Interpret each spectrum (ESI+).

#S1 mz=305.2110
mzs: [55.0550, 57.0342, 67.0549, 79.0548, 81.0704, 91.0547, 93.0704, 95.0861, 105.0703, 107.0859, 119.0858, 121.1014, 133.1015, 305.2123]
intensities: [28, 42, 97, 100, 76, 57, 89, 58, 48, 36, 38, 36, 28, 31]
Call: The ion is C19H29O3+. Estimated probability 1.00. RT = 11.0 min.
Peak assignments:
  305.2123 precursor
  133.1015 C10H13+
  121.1014 C9H13+
  119.0858 C9H11+
  107.0859 C8H11+
  105.0703 C8H9+
  95.0861 C7H11+
  93.0704 C7H9+
  91.0547 C7H7+
  81.0704 C6H9+
  79.0548 C6H7+
  67.0549 C5H7+
  57.0342 C3H5O+
  55.0550 C4H7+

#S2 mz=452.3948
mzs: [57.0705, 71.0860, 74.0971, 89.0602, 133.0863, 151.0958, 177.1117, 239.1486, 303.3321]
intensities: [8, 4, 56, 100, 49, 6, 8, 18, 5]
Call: The ion is C24H54NO6+. Class: Organooxygen compounds. Estimated probability 1.00. RT = 10.9 min.
Peak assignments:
  239.1486 C10H23O6+
  71.0860 C5H11+
  57.0705 C4H9+

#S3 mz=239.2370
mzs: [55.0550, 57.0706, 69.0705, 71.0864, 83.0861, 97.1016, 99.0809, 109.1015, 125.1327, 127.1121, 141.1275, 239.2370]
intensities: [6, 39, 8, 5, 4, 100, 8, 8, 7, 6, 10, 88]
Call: The ion is C16H31O+. Estimated probability 0.99. RT = 10.9 min.
Peak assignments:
  239.2370 precursor
  141.1275 C9H17O+ loss of C7H14
  127.1121 C8H15O+
  125.1327 C9H17+
  109.1015 C8H13+
  99.0809 C6H11O+
  97.1016 C7H13+
  83.0861 C6H11+
  71.0864 C5H11+
  69.0705 C5H9+
  57.0706 C4H9+
  55.0550 C4H7+

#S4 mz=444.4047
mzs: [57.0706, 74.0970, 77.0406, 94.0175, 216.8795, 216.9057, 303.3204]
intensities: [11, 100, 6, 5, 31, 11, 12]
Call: The ion is C26H54NO4+. Another ion of the same compound would help confirm this. Estimated probability 0.93. RT = 11.4 min.
Peak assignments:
  74.0970 C4H12N+
  57.0706 C4H9+

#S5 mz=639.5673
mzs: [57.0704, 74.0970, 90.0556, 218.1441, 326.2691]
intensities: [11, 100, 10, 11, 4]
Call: Best formula C38H74N2O5 as [M+H]+; not identified further. RT = 13.2 min.
Peak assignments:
  326.2691 C19H36NO3+
  90.0556 C3H8NO2+
  74.0970 C4H12N+
  57.0704 C4H9+

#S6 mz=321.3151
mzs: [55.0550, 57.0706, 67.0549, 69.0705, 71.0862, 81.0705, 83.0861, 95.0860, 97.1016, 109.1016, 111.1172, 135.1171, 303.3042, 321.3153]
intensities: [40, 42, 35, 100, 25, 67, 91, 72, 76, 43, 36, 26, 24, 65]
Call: The ion is C22H41O+. Class: Fatty Acyls. Estimated probability 1.00. RT = 11.7 min.
Peak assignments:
  321.3153 precursor
  135.1171 C10H15+
  111.1172 C8H15+
  109.1016 C8H13+
  97.1016 C7H13+
  95.0860 C7H11+
  83.0861 C6H11+
  81.0705 C6H9+
  71.0862 C5H11+
  69.0705 C5H9+
  67.0549 C5H7+
  57.0706 C4H9+
  55.0550 C4H7+

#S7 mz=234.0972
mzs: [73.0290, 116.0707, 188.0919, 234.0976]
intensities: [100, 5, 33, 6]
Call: The ion is C9H16NO6+. Class: Carboxylic acids and derivatives. Estimated probability 0.99. RT = 12.2 min.
Ranked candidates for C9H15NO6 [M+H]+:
  2-[bis(2-formyloxyethyl)amino]ethyl formate, O=COCCN(CCOC=O)CCOC=O 42%
  3-[bis(2-formyloxyethyl)amino]propanoic acid, O=COCCN(CCOC=O)CCC(=O)O 5%
  3-[bis(2-carboxyethyl)amino]propanoic acid, O=C(O)CCN(CCC(=O)O)CCC(=O)O 4%
  none of these 49%
Peak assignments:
  234.0976 precursor
  188.0919 C8H14NO4+ loss of CH2O2
  116.0707 C5H10NO2+
  73.0290 C3H5O2+

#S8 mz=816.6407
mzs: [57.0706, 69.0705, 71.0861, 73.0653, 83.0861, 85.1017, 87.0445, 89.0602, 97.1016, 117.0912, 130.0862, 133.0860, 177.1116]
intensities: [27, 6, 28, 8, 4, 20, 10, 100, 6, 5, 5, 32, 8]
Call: Likely formula C42H86O13 ([M+NH4]+, ion C42H90NO13+). Class: Organooxygen compounds. Estimated probability 0.98. RT = 11.8 min.
Ranked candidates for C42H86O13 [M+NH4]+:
  CCCCCCCCCCCCCCCCCCOCCOCCOCCOCCOCCOCCOCCOCCOCCOCCOCCOCCO 49%
  none of these 51%
Peak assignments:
  133.0860 C6H13O3+
  117.0912 C6H13O2+
  97.1016 C7H13+
  89.0602 C4H9O2+
  87.0445 C4H7O2+
  85.1017 C6H13+
  83.0861 C6H11+
  73.0653 C4H9O+
  71.0861 C5H11+
  69.0705 C5H9+
  57.0706 C4H9+

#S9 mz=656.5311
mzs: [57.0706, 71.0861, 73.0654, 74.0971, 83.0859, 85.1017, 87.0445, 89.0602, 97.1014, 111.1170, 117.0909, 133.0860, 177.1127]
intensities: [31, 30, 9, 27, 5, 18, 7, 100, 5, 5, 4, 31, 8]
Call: The ion is C34H74NO10+. Class: Organooxygen compounds. Estimated probability 1.00. RT = 11.3 min.
Peak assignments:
  117.0909 C6H13O2+
  111.1170 C8H15+
  97.1014 C7H13+
  87.0445 C4H7O2+
  85.1017 C6H13+
  83.0859 C6H11+
  73.0654 C4H9O+
  71.0861 C5H11+
  57.0706 C4H9+

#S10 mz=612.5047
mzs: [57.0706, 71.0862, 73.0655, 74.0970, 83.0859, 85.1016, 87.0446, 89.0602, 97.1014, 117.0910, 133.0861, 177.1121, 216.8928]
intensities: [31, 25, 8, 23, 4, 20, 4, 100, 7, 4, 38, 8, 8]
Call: The ion is C32H70NO9+. Class: Organooxygen compounds. Estimated probability 0.99. RT = 11.3 min.
Peak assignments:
  117.0910 C6H13O2+
  97.1014 C7H13+
  87.0446 C4H7O2+
  85.1016 C6H13+
  83.0859 C6H11+
  73.0655 C4H9O+
  71.0862 C5H11+
  57.0706 C4H9+

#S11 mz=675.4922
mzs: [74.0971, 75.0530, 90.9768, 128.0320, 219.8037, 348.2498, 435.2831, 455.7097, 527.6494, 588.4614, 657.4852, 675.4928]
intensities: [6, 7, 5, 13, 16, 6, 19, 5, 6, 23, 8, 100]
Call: Likely formula C37H68N2O7 ([M+Na]+, ion C37H68N2NaO7+). Class: Carboxylic acids and derivatives. Estimated probability 0.93. RT = 12.6 min.
Ranked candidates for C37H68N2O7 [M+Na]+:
  CC(C)CCCCCCCC=CCCC(=O)OC(CCCCCCCCCCCC(C)C)CC(=O)NCC(=O)NC(CO)C(=O)O 48%
  CCCCCC=CCCCCCCCC(=O)OC(CCCCCCCC)CCCCCCCC(=O)NCC(=O)NC(CO)C(=O)O 12%
  none of these 40%
Peak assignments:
  675.4928 precursor
  588.4614 C34H63NNaO5+ loss of C3H5NO2
  435.2831 C22H40N2NaO5+
  128.0320 C3H7NNaO3+
  74.0971 C4H12N+

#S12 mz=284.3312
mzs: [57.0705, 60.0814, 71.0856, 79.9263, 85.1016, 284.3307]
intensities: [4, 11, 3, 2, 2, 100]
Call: Likely formula C19H42N ([M]+, ion C19H42N+). Class: Organonitrogen compounds. Estimated probability 1.00. RT = 12.3 min.
Peak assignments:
  284.3307 precursor
  85.1016 C6H13+
  71.0856 C5H11+
  60.0814 C3H10N+
  57.0705 C4H9+

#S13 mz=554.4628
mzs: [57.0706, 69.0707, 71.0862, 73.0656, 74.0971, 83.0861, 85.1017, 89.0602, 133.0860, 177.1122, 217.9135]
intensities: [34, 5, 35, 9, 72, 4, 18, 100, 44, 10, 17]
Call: The ion is C29H64NO8+. Estimated probability 1.00. RT = 11.1 min.
Peak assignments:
  85.1017 C6H13+
  83.0861 C6H11+
  73.0656 C4H9O+
  71.0862 C5H11+
  69.0707 C5H9+
  57.0706 C4H9+

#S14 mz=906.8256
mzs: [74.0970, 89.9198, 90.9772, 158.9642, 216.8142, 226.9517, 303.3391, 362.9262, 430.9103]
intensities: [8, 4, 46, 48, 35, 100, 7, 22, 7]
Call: Unknown. RT = 13.0 min

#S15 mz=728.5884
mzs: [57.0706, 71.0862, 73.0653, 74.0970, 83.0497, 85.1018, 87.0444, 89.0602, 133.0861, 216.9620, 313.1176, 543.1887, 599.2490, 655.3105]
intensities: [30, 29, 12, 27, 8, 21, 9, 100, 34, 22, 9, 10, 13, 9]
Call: The ion is C38H82NO11+. Class: Organooxygen compounds. Estimated probability 0.94. RT = 11.9 min.
Peak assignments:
  87.0444 C4H7O2+
  85.1018 C6H13+
  83.0497 C5H7O+
  73.0653 C4H9O+
  71.0862 C5H11+
  57.0706 C4H9+

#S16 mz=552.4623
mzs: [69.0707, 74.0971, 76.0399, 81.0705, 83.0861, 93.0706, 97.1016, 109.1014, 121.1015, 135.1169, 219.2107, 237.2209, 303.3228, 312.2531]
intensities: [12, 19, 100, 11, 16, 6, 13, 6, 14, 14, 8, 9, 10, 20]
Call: Likely formula C33H61NO5 ([M+H]+, ion C33H62NO5+). Class: Carboxylic acids and derivatives. Estimated probability 0.92. RT = 12.8 min.
Ranked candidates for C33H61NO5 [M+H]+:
  CC(C)CCCCCCCC=CCCC(=O)OC(CCCCCCCCCCC(C)C)CC(=O)NCC(=O)O 18%
  2-[8-[(Z)-pentadec-9-enoyl]oxyhexadecanoylamino]acetic acid, CCCCCC=CCCCCCCCC(=O)OC(CCCCCCCC)CCCCCCC(=O)NCC(=O)O 6%
  2-[8-[(Z)-hexadec-9-enoyl]oxypentadecanoylamino]acetic acid, CCCCCCC=CCCCCCCCC(=O)OC(CCCCCCC)CCCCCCC(=O)NCC(=O)O 3%
  none of these 73%
Peak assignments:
  219.2107 C16H27+
  135.1169 C10H15+
  121.1015 C9H13+
  109.1014 C8H13+
  97.1016 C7H13+
  93.0706 C7H9+
  83.0861 C6H11+
  81.0705 C6H9+
  76.0399 C2H6NO2+
  74.0971 C4H12N+
  69.0707 C5H9+

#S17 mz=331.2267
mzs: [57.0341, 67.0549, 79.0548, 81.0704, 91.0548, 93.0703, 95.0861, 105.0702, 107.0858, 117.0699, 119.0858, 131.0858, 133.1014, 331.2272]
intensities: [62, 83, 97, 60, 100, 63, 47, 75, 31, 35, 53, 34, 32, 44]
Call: The ion is C21H31O3+. Estimated probability 1.00. RT = 11.0 min.
Peak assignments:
  331.2272 precursor
  133.1014 C10H13+
  131.0858 C10H11+
  119.0858 C9H11+
  117.0699 C9H9+
  107.0858 C8H11+
  105.0702 C8H9+
  95.0861 C7H11+
  93.0703 C7H9+
  91.0548 C7H7+
  81.0704 C6H9+
  79.0548 C6H7+
  67.0549 C5H7+
  57.0341 C3H5O+

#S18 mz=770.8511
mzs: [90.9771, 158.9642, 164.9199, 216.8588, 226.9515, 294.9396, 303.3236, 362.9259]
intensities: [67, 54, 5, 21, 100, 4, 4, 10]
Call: No confident match or formula. RT = 13.2 min

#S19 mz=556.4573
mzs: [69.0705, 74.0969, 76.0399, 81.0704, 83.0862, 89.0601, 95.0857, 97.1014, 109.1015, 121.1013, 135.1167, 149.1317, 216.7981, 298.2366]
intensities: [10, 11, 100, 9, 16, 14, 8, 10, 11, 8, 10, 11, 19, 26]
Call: Likely formula C32H61NO6 ([M+H]+, ion C32H62NO6+). Class: Carboxylic acids and derivatives. Estimated probability 0.93. RT = 11.9 min.
Ranked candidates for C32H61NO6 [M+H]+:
  CC(C)CCCCCCCCCC(O)CC(=O)OC(CCCCCCCCCC(C)C)CC(=O)NCC(=O)O (in silico) 14%
  none of these 86%
Peak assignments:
  135.1167 C10H15+
  121.1013 C9H13+
  109.1015 C8H13+
  97.1014 C7H13+
  95.0857 C7H11+
  83.0862 C6H11+
  81.0704 C6H9+
  76.0399 C2H6NO2+
  74.0969 C4H12N+
  69.0705 C5H9+

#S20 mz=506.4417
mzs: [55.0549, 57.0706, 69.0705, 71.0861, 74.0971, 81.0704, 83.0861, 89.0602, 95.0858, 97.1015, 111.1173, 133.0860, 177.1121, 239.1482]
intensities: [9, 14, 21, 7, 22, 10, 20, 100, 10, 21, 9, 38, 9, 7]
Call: The ion is C28H60NO6+. Estimated probability 1.00. RT = 11.4 min.
Peak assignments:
  111.1173 C8H15+
  97.1015 C7H13+
  95.0858 C7H11+
  83.0861 C6H11+
  81.0704 C6H9+
  71.0861 C5H11+
  69.0705 C5H9+
  57.0706 C4H9+
  55.0549 C4H7+

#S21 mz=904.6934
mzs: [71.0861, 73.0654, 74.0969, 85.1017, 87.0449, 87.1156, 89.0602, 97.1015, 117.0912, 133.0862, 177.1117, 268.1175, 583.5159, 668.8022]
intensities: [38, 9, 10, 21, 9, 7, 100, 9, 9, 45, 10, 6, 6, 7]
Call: Likely formula C46H94O15 ([M+NH4]+, ion C46H98NO15+). Class: Organooxygen compounds. Estimated probability 0.92. RT = 11.8 min.
Ranked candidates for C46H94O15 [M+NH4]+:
  CCCCCCCCCCCCCCCCCCOCCOCCOCCOCCOCCOCCOCCOCCOCCOCCOCCOCCOCCOCCO 49%
  none of these 51%
Peak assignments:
  177.1117 C8H17O4+
  133.0862 C6H13O3+
  117.0912 C6H13O2+
  97.1015 C7H13+
  89.0602 C4H9O2+
  87.0449 C4H7O2+
  85.1017 C6H13+
  73.0654 C4H9O+
  71.0861 C5H11+

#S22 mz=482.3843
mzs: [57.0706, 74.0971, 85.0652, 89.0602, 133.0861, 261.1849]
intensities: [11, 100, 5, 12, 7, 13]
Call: Ion formula probably C28H52NO5+. Estimated probability 0.80. RT = 10.9 min.
Peak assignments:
  261.1849 C17H25O2+
  85.0652 C5H9O+
  57.0706 C4H9+

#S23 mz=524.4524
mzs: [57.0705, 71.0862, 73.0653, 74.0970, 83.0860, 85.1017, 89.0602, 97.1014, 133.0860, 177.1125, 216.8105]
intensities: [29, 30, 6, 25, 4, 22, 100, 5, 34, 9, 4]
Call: The ion is C28H62NO7+. Class: Organooxygen compounds. Estimated probability 0.99. RT = 11.4 min.
Peak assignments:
  97.1014 C7H13+
  85.1017 C6H13+
  83.0860 C6H11+
  73.0653 C4H9O+
  71.0862 C5H11+
  57.0705 C4H9+

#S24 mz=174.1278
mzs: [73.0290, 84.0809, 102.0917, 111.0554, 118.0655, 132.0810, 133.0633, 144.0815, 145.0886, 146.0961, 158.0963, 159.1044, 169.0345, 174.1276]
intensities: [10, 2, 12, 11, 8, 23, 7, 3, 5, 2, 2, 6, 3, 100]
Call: The ion is C12H16N+. Estimated probability 1.00. RT = 11.8 min.
Ranked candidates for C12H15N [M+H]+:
  2,2,4-Trimethyl-1,2-dihydroquinoline, CC1=CC(C)(C)Nc2ccccc21 36%
  none of these 64%
Peak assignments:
  174.1276 precursor
  159.1044 C11H13N+•
  158.0963 C11H12N+ loss of CH4
  146.0961 C10H12N+ loss of C2H4
  145.0886 C10H11N+•
  144.0815 C10H10N+ loss of C2H6
  132.0810 C9H10N+ loss of C3H6
  118.0655 C8H8N+ loss of C4H8
  84.0809 C5H10N+ loss of C7H6

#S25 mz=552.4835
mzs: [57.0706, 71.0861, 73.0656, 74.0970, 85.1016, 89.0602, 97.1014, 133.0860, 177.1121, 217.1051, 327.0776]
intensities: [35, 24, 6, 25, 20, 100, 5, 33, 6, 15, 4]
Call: The ion is C30H66NO7+. Class: Organooxygen compounds. Estimated probability 0.99. RT = 11.9 min.
Peak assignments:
  97.1014 C7H13+
  85.1016 C6H13+
  73.0656 C4H9O+
  71.0861 C5H11+
  57.0706 C4H9+

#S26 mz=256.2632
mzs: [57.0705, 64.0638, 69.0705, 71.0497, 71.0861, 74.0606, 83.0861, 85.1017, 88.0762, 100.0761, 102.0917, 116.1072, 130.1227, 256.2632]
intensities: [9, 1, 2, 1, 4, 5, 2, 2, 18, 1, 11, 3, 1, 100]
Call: Level 2: Palmitamide | C16H33NO | [M+H]+ | C(CCCCCCCCCCCCC)CC(N)=O Chain isomers are possible. RT = 10.8 min.
Peak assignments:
  256.2632 precursor
  130.1227 C7H16NO+
  116.1072 C6H14NO+
  102.0917 C5H12NO+
  100.0761 C5H10NO+
  88.0762 C4H10NO+
  85.1017 C6H13+
  83.0861 C6H11+
  74.0606 C3H8NO+
  71.0861 C5H11+
  71.0497 C4H7O+
  69.0705 C5H9+
  57.0705 C4H9+

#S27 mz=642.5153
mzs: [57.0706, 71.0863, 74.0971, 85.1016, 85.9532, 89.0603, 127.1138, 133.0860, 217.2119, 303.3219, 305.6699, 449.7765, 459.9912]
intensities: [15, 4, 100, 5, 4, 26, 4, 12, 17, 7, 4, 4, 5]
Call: The ion is C33H72NO10+. Estimated probability 0.99. RT = 11.1 min.
Peak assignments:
  133.0860 C6H13O3+
  89.0603 C4H9O2+
  85.1016 C6H13+
  71.0863 C5H11+
  57.0706 C4H9+

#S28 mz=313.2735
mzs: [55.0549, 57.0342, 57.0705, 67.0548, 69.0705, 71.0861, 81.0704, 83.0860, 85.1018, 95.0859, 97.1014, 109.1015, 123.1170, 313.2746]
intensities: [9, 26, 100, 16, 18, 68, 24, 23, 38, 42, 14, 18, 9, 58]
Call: Lipid MG 16:0 (C19H38O4, [M+H-H2O]+); chains and positions are not fixed. Estimated probability 0.92. RT = 10.8 min.
Peak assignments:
  313.2746 precursor
  123.1170 C9H15+
  109.1015 C8H13+
  97.1014 C7H13+
  95.0859 C7H11+
  85.1018 C6H13+
  83.0860 C6H11+
  81.0704 C6H9+
  71.0861 C5H11+
  69.0705 C5H9+
  67.0548 C5H7+
  57.0705 C4H9+
  57.0342 C3H5O+
  55.0549 C4H7+

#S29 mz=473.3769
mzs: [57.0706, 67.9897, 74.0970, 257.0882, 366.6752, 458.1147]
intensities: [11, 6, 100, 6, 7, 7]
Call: Unassigned. RT = 11.2 min

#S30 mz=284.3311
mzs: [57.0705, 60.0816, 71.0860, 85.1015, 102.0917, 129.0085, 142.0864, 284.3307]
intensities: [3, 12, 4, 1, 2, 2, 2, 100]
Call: Likely formula C19H42N ([M]+, ion C19H42N+). Class: Organonitrogen compounds. Estimated probability 0.98. RT = 11.8 min.
Ranked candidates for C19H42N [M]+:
  cetrimonium, CCCCCCCCCCCCCCCC[N+](C)(C)C 12%
  none of these 88%
Peak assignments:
  284.3307 precursor
  85.1015 C6H13+
  71.0860 C5H11+
  60.0816 C3H10N+
  57.0705 C4H9+

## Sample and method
Source given for the study: environmental samples
Acquired on: Q Exactive HF
Preparation in this study: Seawater extracted on PPL solid phase cartridges; algal tissue extracts; LC-MS/MS on Q Exactive HF.
Study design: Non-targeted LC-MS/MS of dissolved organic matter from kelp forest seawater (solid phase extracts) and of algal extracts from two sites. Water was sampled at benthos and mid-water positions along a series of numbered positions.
Sample metadata: water position: Mid_water; setting: kelp forest site 2; material: seawater dissolved organic matter; extract: PPL solid phase extraction
Data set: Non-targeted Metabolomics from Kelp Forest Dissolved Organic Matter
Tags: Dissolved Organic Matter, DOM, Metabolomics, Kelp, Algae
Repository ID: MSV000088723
